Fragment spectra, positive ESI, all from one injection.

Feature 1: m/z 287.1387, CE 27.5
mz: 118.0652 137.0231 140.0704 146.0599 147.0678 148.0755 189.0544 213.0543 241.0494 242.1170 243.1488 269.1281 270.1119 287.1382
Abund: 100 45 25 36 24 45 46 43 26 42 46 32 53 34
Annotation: Ion formula C16H19N2O3+; adduct and structure open. (p = 0.99).
Fragment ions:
118.0652 = C8H8N+
137.0231 = C7H5O3+
140.0704 = C7H10NO2+
146.0599 = C9H8NO+
147.0678 = C9H9NO+•
148.0755 = C9H10NO+
189.0544 = C11H9O3+ (C5H10N2 lost)
213.0543 = C13H9O3+ (C3H10N2 lost)
242.1170 = C15H16NO2+ (CH3NO lost)
243.1488 = C15H19N2O+ (CO2 lost)
269.1281 = C16H17N2O2+ (H2O lost)
270.1119 = C16H16NO3+ (NH3 lost)
287.1382 = C16H19N2O3+ (precursor)

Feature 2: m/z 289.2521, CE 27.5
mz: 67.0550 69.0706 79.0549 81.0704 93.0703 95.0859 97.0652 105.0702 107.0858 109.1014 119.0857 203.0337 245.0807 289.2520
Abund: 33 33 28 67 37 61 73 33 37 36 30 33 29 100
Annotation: Ion formula C20H33O+; adduct and structure open. (p = 1.00).
Fragment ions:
67.0550 = C5H7+
69.0706 = C5H9+
79.0549 = C6H7+
81.0704 = C6H9+
93.0703 = C7H9+
95.0859 = C7H11+
97.0652 = C6H9O+
105.0702 = C8H9+
107.0858 = C8H11+
109.1014 = C8H13+
119.0857 = C9H11+
289.2520 = C20H33O+ (precursor)

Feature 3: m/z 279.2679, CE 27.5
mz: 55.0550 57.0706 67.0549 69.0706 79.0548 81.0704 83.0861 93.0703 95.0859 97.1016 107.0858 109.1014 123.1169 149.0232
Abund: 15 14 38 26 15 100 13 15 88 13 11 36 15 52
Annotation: Ion formula C19H35O+; adduct and structure open. (p = 1.00).
Fragment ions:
55.0550 = C4H7+
57.0706 = C4H9+
67.0549 = C5H7+
69.0706 = C5H9+
79.0548 = C6H7+
81.0704 = C6H9+
83.0861 = C6H11+
93.0703 = C7H9+
95.0859 = C7H11+
97.1016 = C7H13+
107.0858 = C8H11+
109.1014 = C8H13+
123.1169 = C9H15+

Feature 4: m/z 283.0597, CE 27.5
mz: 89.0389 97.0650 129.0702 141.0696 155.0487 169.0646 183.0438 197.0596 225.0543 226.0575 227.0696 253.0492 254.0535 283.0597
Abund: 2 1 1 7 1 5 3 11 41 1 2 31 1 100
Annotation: Likely formula C16H10O5 ([M+H]+, ion C16H11O5+). Class: Isoflavonoids. (p = 1.00).
Fragment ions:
169.0646 = C12H9O+
183.0438 = C12H7O2+
197.0596 = C13H9O2+ (C3H2O3 lost)
225.0543 = C14H9O3+ (C2H2O2 lost)
227.0696 = C14H11O3+ (C2O2 lost)
253.0492 = C15H9O4+ (CH2O lost)
283.0597 = C16H11O5+ (precursor)
Possible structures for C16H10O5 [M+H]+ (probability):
Pseudobaptigenin, O=c1c(-c2ccc3c(c2)OCO3)coc2cc(O)ccc12, p=0.21
Dehydromaackiain, Oc1ccc2c(c1)OCc1c-2oc2cc3c(cc12)OCO3, p=0.06
none of these, p=0.73

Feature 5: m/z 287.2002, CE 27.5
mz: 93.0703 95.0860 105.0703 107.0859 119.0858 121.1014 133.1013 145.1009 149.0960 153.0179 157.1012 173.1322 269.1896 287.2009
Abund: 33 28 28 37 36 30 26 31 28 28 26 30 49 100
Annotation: Ion formula C19H27O2+; adduct and structure open. (p = 1.00).
Fragment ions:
93.0703 = C7H9+
95.0860 = C7H11+
105.0703 = C8H9+
107.0859 = C8H11+
119.0858 = C9H11+
121.1014 = C9H13+
133.1013 = C10H13+
145.1009 = C11H13+
149.0960 = C10H13O+
157.1012 = C12H13+
173.1322 = C13H17+
269.1896 = C19H25O+ (H2O lost)
287.2009 = C19H27O2+ (precursor)

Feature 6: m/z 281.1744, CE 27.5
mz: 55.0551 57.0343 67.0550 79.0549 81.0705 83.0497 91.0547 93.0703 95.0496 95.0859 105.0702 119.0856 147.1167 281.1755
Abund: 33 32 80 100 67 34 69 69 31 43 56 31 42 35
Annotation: Ion formula C16H25O4+; adduct and structure open. (p = 1.00).
Fragment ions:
55.0551 = C4H7+
57.0343 = C3H5O+
67.0550 = C5H7+
79.0549 = C6H7+
81.0705 = C6H9+
83.0497 = C5H7O+
91.0547 = C7H7+
93.0703 = C7H9+
95.0496 = C6H7O+
95.0859 = C7H11+
105.0702 = C8H9+
119.0856 = C9H11+
147.1167 = C11H15+
281.1755 = C16H25O4+ (precursor)

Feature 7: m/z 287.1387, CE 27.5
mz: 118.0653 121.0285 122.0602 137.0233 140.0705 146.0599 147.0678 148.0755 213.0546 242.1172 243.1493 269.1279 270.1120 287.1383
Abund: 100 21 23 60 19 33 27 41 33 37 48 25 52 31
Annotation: Ion formula C16H19N2O3+; adduct and structure open. (p = 0.99).
Fragment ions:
118.0653 = C8H8N+
121.0285 = C7H5O2+
122.0602 = C7H8NO+
137.0233 = C7H5O3+
140.0705 = C7H10NO2+
146.0599 = C9H8NO+
147.0678 = C9H9NO+•
148.0755 = C9H10NO+
213.0546 = C13H9O3+ (C3H10N2 lost)
242.1172 = C15H16NO2+ (CH3NO lost)
243.1493 = C15H19N2O+ (CO2 lost)
269.1279 = C16H17N2O2+ (H2O lost)
270.1120 = C16H16NO3+ (NH3 lost)
287.1383 = C16H19N2O3+ (precursor)

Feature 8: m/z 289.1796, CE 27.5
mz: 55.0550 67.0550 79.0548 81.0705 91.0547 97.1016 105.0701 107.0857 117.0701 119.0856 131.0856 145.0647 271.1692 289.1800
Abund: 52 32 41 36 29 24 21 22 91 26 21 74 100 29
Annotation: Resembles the [M+H-2H2O]+ spectrum of FA 18:2;O3 (m/z 293.2111); the precursor differs by -H4. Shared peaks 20, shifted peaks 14. Ion formula C18H25O3+. The formula is firmer than the structure.
Fragment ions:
55.0550 = C4H7+
67.0550 = C5H7+
79.0548 = C6H7+
81.0705 = C6H9+
91.0547 = C7H7+
97.1016 = C7H13+
105.0701 = C8H9+
107.0857 = C8H11+
117.0701 = C9H9+
119.0856 = C9H11+
131.0856 = C10H11+
145.0647 = C10H9O+
271.1692 = C18H23O2+ (H2O lost)
289.1800 = C18H25O3+ (precursor)

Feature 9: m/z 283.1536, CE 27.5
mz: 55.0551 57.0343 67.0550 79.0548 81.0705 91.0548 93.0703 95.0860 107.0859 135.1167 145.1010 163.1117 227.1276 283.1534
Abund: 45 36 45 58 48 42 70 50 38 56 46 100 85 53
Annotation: Likely formula C15H22O5 ([M+H]+, ion C15H23O5+). (p = 0.81).
Fragment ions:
55.0551 = C4H7+
57.0343 = C3H5O+
67.0550 = C5H7+
79.0548 = C6H7+
81.0705 = C6H9+
91.0548 = C7H7+
93.0703 = C7H9+
95.0860 = C7H11+
107.0859 = C8H11+
135.1167 = C10H15+
145.1010 = C11H13+
163.1117 = C11H15O+
227.1276 = C12H19O4+ (C3H4O lost)
283.1534 = C15H23O5+ (precursor)

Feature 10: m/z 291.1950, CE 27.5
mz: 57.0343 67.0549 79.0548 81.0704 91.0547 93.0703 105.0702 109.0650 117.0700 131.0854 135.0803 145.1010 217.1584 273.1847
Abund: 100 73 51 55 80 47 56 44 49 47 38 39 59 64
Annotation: Ion formula C18H27O3+; adduct and structure open. (p = 1.00).
Fragment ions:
57.0343 = C3H5O+
67.0549 = C5H7+
79.0548 = C6H7+
81.0704 = C6H9+
91.0547 = C7H7+
93.0703 = C7H9+
105.0702 = C8H9+
109.0650 = C7H9O+
117.0700 = C9H9+
131.0854 = C10H11+
135.0803 = C9H11O+
145.1010 = C11H13+
217.1584 = C15H21O+ (C3H6O2 lost)
273.1847 = C18H25O2+ (H2O lost)

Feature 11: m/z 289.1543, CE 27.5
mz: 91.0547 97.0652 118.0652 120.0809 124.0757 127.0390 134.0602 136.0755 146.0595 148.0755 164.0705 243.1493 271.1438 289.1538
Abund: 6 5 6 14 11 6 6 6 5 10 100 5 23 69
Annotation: Ion formula C16H21N2O3+; adduct and structure open. (p = 0.99).
Fragment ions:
91.0547 = C7H7+
97.0652 = C6H9O+
118.0652 = C8H8N+
120.0809 = C8H10N+
124.0757 = C7H10NO+
127.0390 = C6H7O3+
134.0602 = C8H8NO+
136.0755 = C8H10NO+
146.0595 = C9H8NO+
148.0755 = C9H10NO+
164.0705 = C9H10NO2+
243.1493 = C15H19N2O+ (CH2O2 lost)
271.1438 = C16H19N2O2+ (H2O lost)
289.1538 = C16H21N2O3+ (precursor)

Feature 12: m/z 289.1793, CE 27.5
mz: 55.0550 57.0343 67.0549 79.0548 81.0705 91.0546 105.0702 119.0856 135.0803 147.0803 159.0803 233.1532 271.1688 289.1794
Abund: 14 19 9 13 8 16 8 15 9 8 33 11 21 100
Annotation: Ion formula C18H25O3+; adduct and structure open. (p = 1.00).
Fragment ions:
55.0550 = C4H7+
57.0343 = C3H5O+
67.0549 = C5H7+
79.0548 = C6H7+
81.0705 = C6H9+
91.0546 = C7H7+
105.0702 = C8H9+
119.0856 = C9H11+
135.0803 = C9H11O+
147.0803 = C10H11O+
159.0803 = C11H11O+
233.1532 = C15H21O2+ (C3H4O lost)
271.1688 = C18H23O2+ (H2O lost)
289.1794 = C18H25O3+ (precursor)

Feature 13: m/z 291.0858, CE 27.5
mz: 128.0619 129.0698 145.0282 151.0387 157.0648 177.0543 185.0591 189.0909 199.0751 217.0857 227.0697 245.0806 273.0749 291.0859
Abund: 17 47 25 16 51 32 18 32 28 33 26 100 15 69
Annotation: Likely formula C15H14O6 ([M+H]+, ion C15H15O6+). (p = 0.89).
Fragment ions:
128.0619 = C10H8+•
129.0698 = C10H9+
145.0282 = C9H5O2+
151.0387 = C8H7O3+
157.0648 = C11H9O+
177.0543 = C10H9O3+
185.0591 = C12H9O2+
189.0909 = C12H13O2+
199.0751 = C13H11O2+ (C2H4O4 lost)
217.0857 = C13H13O3+ (C2H2O3 lost)
227.0697 = C14H11O3+ (CH2O2 + H2O lost)
245.0806 = C14H13O4+ (CH2O2 lost)
273.0749 = C15H13O5+ (H2O lost)
291.0859 = C15H15O6+ (precursor)

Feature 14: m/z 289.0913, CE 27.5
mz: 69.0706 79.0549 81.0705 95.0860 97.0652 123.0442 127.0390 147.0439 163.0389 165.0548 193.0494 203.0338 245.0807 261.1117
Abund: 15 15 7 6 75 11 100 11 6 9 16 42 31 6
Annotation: Ion formula C12H17O8+; adduct and structure open. (p = 1.00).
Fragment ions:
69.0706 = C5H9+
79.0549 = C6H7+
81.0705 = C6H9+
95.0860 = C7H11+
97.0652 = C6H9O+
123.0442 = C7H7O2+
127.0390 = C6H7O3+
147.0439 = C9H7O2+
163.0389 = C9H7O3+
165.0548 = C9H9O3+
193.0494 = C10H9O4+ (C2H8O4 lost)
203.0338 = C11H7O4+ (CH10O4 lost)

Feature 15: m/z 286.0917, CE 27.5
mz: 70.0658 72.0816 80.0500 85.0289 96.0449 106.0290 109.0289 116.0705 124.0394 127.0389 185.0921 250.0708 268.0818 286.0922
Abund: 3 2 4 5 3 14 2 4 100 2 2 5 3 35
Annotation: Ion formula C12H16NO7+; adduct and structure open. Class: Pyridines and derivatives. (p = 1.00).
Fragment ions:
80.0500 = C5H6N+
85.0289 = C4H5O2+
106.0290 = C6H4NO+
124.0394 = C6H6NO2+
250.0708 = C12H12NO5+ (2 H2O lost)
286.0922 = C12H16NO7+ (precursor)
Possible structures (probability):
Buchananine, O=C(OCC1OC(O)C(O)C(O)C1O)c1cccnc1 as [M+H]+, p=0.25
O=CC(O)C(O)C(O)C(O)COC(=O)c1ccncc1 as [M+H]+, p=0.06
O=CC(O)C(O)C(O)C(O)COC(=O)c1cccnc1 as [M+H]+, p=0.05
N-Glucosylnicotinate, O=C(O)c1ccc[n+](C2OC(CO)C(O)C(O)C2O)c1 as [M]+, p=0.03
none of these, p=0.61

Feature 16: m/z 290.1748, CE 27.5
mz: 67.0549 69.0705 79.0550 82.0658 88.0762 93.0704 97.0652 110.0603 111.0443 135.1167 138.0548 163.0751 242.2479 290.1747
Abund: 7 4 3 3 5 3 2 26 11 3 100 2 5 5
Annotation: Ion formula C17H24NO3+; adduct and structure open. (p = 1.00).
Fragment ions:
67.0549 = C5H7+
69.0705 = C5H9+
88.0762 = C4H10NO+
110.0603 = C6H8NO+
111.0443 = C6H7O2+
138.0548 = C7H8NO2+
290.1747 = C17H24NO3+ (precursor)

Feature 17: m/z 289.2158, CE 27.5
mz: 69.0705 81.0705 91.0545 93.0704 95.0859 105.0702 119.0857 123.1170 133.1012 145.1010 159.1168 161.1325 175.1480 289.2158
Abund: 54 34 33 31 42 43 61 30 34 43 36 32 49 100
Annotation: Ion formula C19H29O2+; adduct and structure open. (p = 1.00).
Fragment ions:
69.0705 = C5H9+
81.0705 = C6H9+
91.0545 = C7H7+
93.0704 = C7H9+
95.0859 = C7H11+
105.0702 = C8H9+
119.0857 = C9H11+
123.1170 = C9H15+
133.1012 = C10H13+
145.1010 = C11H13+
159.1168 = C12H15+
161.1325 = C12H17+
175.1480 = C13H19+
289.2158 = C19H29O2+ (precursor)
Possible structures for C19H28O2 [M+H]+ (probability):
CC(C=CC1=C(C)CCCC1(C)C)=CC=CC(C)C(=O)O, p=0.09
CC(C=O)=CC=CC1C(C)C=CC2CC(C)C(O)C(C)C21, p=0.03
none of these, p=0.88

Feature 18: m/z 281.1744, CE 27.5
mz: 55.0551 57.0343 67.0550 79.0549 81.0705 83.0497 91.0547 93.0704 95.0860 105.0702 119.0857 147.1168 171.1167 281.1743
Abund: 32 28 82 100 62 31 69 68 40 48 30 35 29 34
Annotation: Ion formula C16H25O4+; adduct and structure open. (p = 1.00).
Fragment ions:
55.0551 = C4H7+
57.0343 = C3H5O+
67.0550 = C5H7+
79.0549 = C6H7+
81.0705 = C6H9+
83.0497 = C5H7O+
91.0547 = C7H7+
93.0704 = C7H9+
95.0860 = C7H11+
105.0702 = C8H9+
119.0857 = C9H11+
147.1168 = C11H15+
171.1167 = C13H15+
281.1743 = C16H25O4+ (precursor)

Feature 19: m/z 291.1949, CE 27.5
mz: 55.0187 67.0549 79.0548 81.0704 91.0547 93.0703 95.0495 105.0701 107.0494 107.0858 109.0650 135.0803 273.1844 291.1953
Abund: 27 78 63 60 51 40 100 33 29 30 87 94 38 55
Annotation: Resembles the [M+H-H2O]+ spectrum of FA 18:3;O2 (m/z 293.2111); the precursor differs by -H2. (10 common, 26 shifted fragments) Ion formula C18H27O3+. The link is tentative.
Fragment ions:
55.0187 = C3H3O+
67.0549 = C5H7+
79.0548 = C6H7+
81.0704 = C6H9+
91.0547 = C7H7+
93.0703 = C7H9+
95.0495 = C6H7O+
105.0701 = C8H9+
107.0494 = C7H7O+
107.0858 = C8H11+
109.0650 = C7H9O+
135.0803 = C9H11O+
273.1844 = C18H25O2+ (H2O lost)
291.1953 = C18H27O3+ (precursor)

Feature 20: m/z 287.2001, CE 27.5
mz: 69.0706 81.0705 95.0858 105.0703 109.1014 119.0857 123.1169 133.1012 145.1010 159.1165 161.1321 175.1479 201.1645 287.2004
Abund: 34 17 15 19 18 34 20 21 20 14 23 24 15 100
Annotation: Ion formula C19H27O2+; adduct and structure open. (p = 1.00).
Fragment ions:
69.0706 = C5H9+
81.0705 = C6H9+
95.0858 = C7H11+
105.0703 = C8H9+
109.1014 = C8H13+
119.0857 = C9H11+
123.1169 = C9H15+
133.1012 = C10H13+
145.1010 = C11H13+
159.1165 = C12H15+
161.1321 = C12H17+
175.1479 = C13H19+
201.1645 = C15H21+ (C4H6O2 lost)
287.2004 = C19H27O2+ (precursor)

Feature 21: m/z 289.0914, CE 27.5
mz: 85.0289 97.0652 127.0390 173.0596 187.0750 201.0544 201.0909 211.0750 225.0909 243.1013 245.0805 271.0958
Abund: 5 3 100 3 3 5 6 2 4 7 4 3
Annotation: Ion formula C12H17O8+; adduct and structure open. (p = 1.00).
Fragment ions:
85.0289 = C4H5O2+
127.0390 = C6H7O3+

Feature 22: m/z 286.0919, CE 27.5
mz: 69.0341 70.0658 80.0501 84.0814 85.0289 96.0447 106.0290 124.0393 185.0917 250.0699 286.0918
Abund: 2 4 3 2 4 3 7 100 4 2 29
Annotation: Ion formula C12H16NO7+; adduct and structure open. (p = 1.00).
Fragment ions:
70.0658 = C4H8N+
106.0290 = C6H4NO+
124.0393 = C6H6NO2+
286.0918 = C12H16NO7+ (precursor)
Possible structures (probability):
Buchananine, O=C(OCC1OC(O)C(O)C(O)C1O)c1cccnc1 as [M+H]+, p=0.25
O=CC(O)C(O)C(O)C(O)COC(=O)c1ccncc1 as [M+H]+, p=0.06
O=CC(O)C(O)C(O)C(O)COC(=O)c1cccnc1 as [M+H]+, p=0.05
N-Glucosylnicotinate, O=C(O)c1ccc[n+](C2OC(CO)C(O)C(O)C2O)c1 as [M]+, p=0.03
none of these, p=0.61

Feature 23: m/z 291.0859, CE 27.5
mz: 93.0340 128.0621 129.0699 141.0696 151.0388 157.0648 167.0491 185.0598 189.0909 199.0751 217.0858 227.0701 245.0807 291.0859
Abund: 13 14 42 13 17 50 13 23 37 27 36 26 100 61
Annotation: Likely formula C15H14O6 ([M+H]+, ion C15H15O6+). (p = 0.90).
Fragment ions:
93.0340 = C6H5O+
128.0621 = C10H8+•
129.0699 = C10H9+
141.0696 = C11H9+
151.0388 = C8H7O3+
157.0648 = C11H9O+
167.0491 = C12H7O+
185.0598 = C12H9O2+
189.0909 = C12H13O2+
199.0751 = C13H11O2+ (C2H4O4 lost)
217.0858 = C13H13O3+ (C2H2O3 lost)
227.0701 = C14H11O3+ (CH2O2 + H2O lost)
245.0807 = C14H13O4+ (CH2O2 lost)
291.0859 = C15H15O6+ (precursor)

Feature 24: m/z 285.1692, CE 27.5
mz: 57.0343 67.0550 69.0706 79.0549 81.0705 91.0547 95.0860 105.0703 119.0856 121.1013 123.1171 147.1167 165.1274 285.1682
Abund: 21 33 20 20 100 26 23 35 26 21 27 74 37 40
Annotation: Ion formula C15H25O5+; adduct and structure open. (p = 0.99).
Fragment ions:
57.0343 = C3H5O+
67.0550 = C5H7+
69.0706 = C5H9+
79.0549 = C6H7+
81.0705 = C6H9+
91.0547 = C7H7+
95.0860 = C7H11+
105.0703 = C8H9+
119.0856 = C9H11+
121.1013 = C9H13+
123.1171 = C9H15+
147.1167 = C11H15+
165.1274 = C11H17O+
285.1682 = C15H25O5+ (precursor)

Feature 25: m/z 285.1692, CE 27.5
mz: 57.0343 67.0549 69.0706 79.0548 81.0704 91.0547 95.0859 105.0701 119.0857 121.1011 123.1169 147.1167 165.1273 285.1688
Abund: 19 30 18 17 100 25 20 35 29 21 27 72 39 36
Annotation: Ion formula C15H25O5+; adduct and structure open. (p = 0.99).
Fragment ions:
57.0343 = C3H5O+
67.0549 = C5H7+
69.0706 = C5H9+
79.0548 = C6H7+
81.0704 = C6H9+
91.0547 = C7H7+
95.0859 = C7H11+
105.0701 = C8H9+
119.0857 = C9H11+
121.1011 = C9H13+
123.1169 = C9H15+
147.1167 = C11H15+
165.1273 = C11H17O+
285.1688 = C15H25O5+ (precursor)

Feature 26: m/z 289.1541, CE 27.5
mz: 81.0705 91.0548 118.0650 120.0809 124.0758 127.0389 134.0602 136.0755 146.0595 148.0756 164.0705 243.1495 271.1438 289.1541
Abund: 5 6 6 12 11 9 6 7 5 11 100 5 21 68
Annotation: Ion formula C16H21N2O3+; adduct and structure open. (p = 0.99).
Fragment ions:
81.0705 = C6H9+
91.0548 = C7H7+
118.0650 = C8H8N+
120.0809 = C8H10N+
124.0758 = C7H10NO+
127.0389 = C6H7O3+
134.0602 = C8H8NO+
136.0755 = C8H10NO+
146.0595 = C9H8NO+
148.0756 = C9H10NO+
164.0705 = C9H10NO2+
243.1495 = C15H19N2O+ (CH2O2 lost)
271.1438 = C16H19N2O2+ (H2O lost)
289.1541 = C16H21N2O3+ (precursor)

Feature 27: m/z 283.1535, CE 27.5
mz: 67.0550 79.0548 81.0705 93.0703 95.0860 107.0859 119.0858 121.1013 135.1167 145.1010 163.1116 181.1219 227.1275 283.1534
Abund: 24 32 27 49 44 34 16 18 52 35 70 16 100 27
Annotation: Likely formula C15H22O5 ([M+H]+, ion C15H23O5+). (p = 0.81).
Fragment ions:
67.0550 = C5H7+
79.0548 = C6H7+
81.0705 = C6H9+
93.0703 = C7H9+
95.0860 = C7H11+
107.0859 = C8H11+
119.0858 = C9H11+
121.1013 = C9H13+
135.1167 = C10H15+
145.1010 = C11H13+
163.1116 = C11H15O+
181.1219 = C11H17O2+
227.1275 = C12H19O4+ (C3H4O lost)
283.1534 = C15H23O5+ (precursor)

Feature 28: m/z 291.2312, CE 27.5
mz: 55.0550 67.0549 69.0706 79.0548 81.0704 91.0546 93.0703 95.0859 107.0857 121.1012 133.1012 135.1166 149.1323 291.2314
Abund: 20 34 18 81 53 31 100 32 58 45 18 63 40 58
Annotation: Ion formula C19H31O2+; adduct and structure open. Class: Fatty Acyls. (p = 1.00).
Fragment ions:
55.0550 = C4H7+
67.0549 = C5H7+
69.0706 = C5H9+
79.0548 = C6H7+
81.0704 = C6H9+
91.0546 = C7H7+
93.0703 = C7H9+
95.0859 = C7H11+
107.0857 = C8H11+
121.1012 = C9H13+
133.1012 = C10H13+
135.1166 = C10H15+
149.1323 = C11H17+
291.2314 = C19H31O2+ (precursor)

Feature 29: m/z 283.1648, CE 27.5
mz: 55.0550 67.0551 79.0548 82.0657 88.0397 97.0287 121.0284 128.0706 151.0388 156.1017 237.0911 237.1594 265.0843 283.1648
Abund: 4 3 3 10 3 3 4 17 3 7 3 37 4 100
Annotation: Likely formula C14H22N2O4 ([M+H]+, ion C14H23N2O4+). Class: Carboxylic acids and derivatives. (p = 0.75).
Fragment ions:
55.0550 = C4H7+
67.0551 = C5H7+
79.0548 = C6H7+
82.0657 = C5H8N+
88.0397 = C3H6NO2+
97.0287 = C5H5O2+
121.0284 = C7H5O2+
128.0706 = C6H10NO2+
151.0388 = C8H7O3+
156.1017 = C8H14NO2+
237.1594 = C13H21N2O2+ (CH2O2 lost)
283.1648 = C14H23N2O4+ (precursor)

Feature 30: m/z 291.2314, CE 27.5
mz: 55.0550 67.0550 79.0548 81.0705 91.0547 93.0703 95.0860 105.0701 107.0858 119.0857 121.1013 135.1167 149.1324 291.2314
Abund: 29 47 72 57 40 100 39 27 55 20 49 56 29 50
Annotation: Ion formula C19H31O2+; adduct and structure open. Class: Fatty Acyls. (p = 1.00).
Fragment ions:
55.0550 = C4H7+
67.0550 = C5H7+
79.0548 = C6H7+
81.0705 = C6H9+
91.0547 = C7H7+
93.0703 = C7H9+
95.0860 = C7H11+
105.0701 = C8H9+
107.0858 = C8H11+
119.0857 = C9H11+
121.1013 = C9H13+
135.1167 = C10H15+
149.1324 = C11H17+
291.2314 = C19H31O2+ (precursor)

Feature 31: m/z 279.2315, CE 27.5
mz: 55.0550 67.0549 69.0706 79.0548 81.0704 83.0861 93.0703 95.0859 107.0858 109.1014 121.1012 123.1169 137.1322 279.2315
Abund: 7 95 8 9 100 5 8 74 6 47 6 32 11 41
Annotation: Ion formula C18H31O2+; adduct and structure open. Class: Fatty Acyls. (p = 1.00).
Fragment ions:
55.0550 = C4H7+
67.0549 = C5H7+
69.0706 = C5H9+
79.0548 = C6H7+
81.0704 = C6H9+
83.0861 = C6H11+
93.0703 = C7H9+
95.0859 = C7H11+
107.0858 = C8H11+
109.1014 = C8H13+
121.1012 = C9H13+
123.1169 = C9H15+
137.1322 = C10H17+
279.2315 = C18H31O2+ (precursor)

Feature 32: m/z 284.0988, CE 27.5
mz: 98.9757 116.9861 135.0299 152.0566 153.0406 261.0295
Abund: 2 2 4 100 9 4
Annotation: Likely formula C10H13N5O5 ([M+H]+, ion C10H14N5O5+). Class: Purine nucleosides. (p = 1.00).
Fragment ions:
152.0566 = C5H6N5O+
153.0406 = C5H5N4O2+
Possible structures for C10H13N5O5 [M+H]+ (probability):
Guanosine, Nc1nc2c(ncn2C2OC(CO)C(O)C2O)c(=O)[nH]1, p=0.43
none of these, p=0.57

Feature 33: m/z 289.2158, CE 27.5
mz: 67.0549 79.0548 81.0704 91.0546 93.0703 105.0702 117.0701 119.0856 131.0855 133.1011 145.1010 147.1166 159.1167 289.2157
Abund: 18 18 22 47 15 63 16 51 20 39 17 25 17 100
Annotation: Ion formula C19H29O2+; adduct and structure open. (p = 1.00).
Fragment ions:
67.0549 = C5H7+
79.0548 = C6H7+
81.0704 = C6H9+
91.0546 = C7H7+
93.0703 = C7H9+
105.0702 = C8H9+
117.0701 = C9H9+
119.0856 = C9H11+
131.0855 = C10H11+
133.1011 = C10H13+
145.1010 = C11H13+
147.1166 = C11H15+
159.1167 = C12H15+
289.2157 = C19H29O2+ (precursor)
